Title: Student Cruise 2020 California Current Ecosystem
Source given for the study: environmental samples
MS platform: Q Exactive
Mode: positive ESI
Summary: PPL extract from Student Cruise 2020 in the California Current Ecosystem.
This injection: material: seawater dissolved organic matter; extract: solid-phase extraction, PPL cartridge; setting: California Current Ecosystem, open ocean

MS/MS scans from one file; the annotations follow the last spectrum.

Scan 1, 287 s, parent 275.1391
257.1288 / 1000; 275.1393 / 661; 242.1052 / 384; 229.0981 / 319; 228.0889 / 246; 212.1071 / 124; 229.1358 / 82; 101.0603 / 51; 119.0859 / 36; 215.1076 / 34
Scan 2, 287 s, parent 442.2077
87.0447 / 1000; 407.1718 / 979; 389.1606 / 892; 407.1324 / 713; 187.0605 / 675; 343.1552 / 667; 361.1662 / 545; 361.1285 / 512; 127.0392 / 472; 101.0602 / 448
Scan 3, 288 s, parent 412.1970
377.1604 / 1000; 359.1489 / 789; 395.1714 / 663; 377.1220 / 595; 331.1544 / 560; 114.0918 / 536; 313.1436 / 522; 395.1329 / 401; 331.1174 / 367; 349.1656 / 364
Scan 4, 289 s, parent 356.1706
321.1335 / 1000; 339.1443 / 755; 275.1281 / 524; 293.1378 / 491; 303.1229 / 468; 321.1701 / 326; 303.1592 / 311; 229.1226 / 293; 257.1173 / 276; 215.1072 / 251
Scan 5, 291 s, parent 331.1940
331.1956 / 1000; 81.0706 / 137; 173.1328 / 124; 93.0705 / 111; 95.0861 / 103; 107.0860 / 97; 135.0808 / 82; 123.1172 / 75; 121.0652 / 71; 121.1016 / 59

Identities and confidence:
1 (275.1391): Likely formula C15H18N2O3 ([M+H]+, ion C15H19N2O3+).
Assigned peaks: 101.0603 = C5H9O2+; 212.1071 = C14H14NO+ loss of CH5NO2; 229.0981 = C13H13N2O2+ loss of C2H6O; 242.1052 = C14H14N2O2+•; 257.1288 = C15H17N2O2+ loss of H2O; 275.1393 = precursor
2 (442.2077): Likely formula C21H28O9 ([M+NH4]+, ion C21H32NO9+).
Assigned peaks: 87.0447 = C4H7O2+; 101.0602 = C5H9O2+; 127.0392 = C6H7O3+; 187.0605 = C8H11O5+; 343.1552 = C20H23O5+ loss of CH9NO4; 361.1285 = C19H21O7+ loss of C2H11NO2; 361.1662 = C20H25O6+ loss of CH7NO3; 389.1606 = C21H25O7+ loss of 2 H2O + NH3; 407.1718 = C21H27O8+ loss of H2O + NH3
3 (412.1970): The ion is C20H30NO8+.
Assigned peaks: 313.1436 = C19H21O4+ loss of CH9NO4; 331.1544 = C19H23O5+ loss of CH7NO3; 349.1656 = C19H25O6+ loss of CH5NO2; 377.1604 = C20H25O7+ loss of H2O + NH3; 395.1714 = C20H27O8+ loss of NH3
4 (356.1706): The ion is C17H26NO7+.
Assigned peaks: 215.1072 = C14H15O2+; 229.1226 = C15H17O2+; 257.1173 = C16H17O3+ loss of CH9NO4; 275.1281 = C16H19O4+ loss of CH7NO3; 303.1229 = C17H19O5+ loss of 2 H2O + NH3; 321.1335 = C17H21O6+ loss of H2O + NH3; 339.1443 = C17H23O7+ loss of NH3
5 (331.1940): Formula C17H30O4S ([M+H]+), rings plus double bonds: 3. No structure assigned.
Assigned peaks: 81.0706 = C6H9+; 93.0705 = C7H9+; 95.0861 = C7H11+; 107.0860 = C8H11+; 121.0652 = C8H9O+; 121.1016 = C9H13+; 123.1172 = C9H15+; 135.0808 = C9H11O+; 173.1328 = C13H17+; 331.1956 = precursor
